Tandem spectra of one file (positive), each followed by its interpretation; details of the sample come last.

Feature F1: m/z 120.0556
79.0293 (32) [C4H3N2+ (C2H3N lost)] / 93.0448 (26) [C5H5N2+ (HCN lost)] / 105.0701 (1) / 120.0557 (100) [C6H6N3+ (precursor)]
Interpretation: The ion is C6H6N3+. Estimated probability 1.00. Retention 0.3 min.

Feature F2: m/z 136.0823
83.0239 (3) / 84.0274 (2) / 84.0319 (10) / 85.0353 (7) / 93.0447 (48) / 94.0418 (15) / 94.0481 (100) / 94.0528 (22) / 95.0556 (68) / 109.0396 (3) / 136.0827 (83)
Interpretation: No annotation. Retention 0.3 min.

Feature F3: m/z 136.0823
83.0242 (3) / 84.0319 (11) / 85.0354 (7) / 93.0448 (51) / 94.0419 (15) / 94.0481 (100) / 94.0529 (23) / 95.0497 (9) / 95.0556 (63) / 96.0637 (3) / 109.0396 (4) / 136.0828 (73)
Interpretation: Unassigned. Retention 0.4 min.

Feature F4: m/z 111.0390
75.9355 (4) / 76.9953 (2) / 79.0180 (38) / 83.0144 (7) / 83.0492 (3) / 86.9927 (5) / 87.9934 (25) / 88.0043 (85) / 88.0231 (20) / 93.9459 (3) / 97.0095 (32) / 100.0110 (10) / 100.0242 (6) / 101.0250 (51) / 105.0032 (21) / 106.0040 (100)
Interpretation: Unknown. Retention 0.6 min.

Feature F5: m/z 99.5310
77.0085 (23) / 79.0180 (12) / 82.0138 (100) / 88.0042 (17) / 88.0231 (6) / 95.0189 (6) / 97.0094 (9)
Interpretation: Unassigned. Retention 0.6 min.

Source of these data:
Mass spectrometer: Q Exactive
Study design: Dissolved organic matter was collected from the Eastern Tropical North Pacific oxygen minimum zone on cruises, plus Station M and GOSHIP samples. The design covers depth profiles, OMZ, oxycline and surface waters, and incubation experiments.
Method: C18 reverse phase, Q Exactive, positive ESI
Run type: pooled QC
Study: Lab ETNP 2017 and 2018
Repository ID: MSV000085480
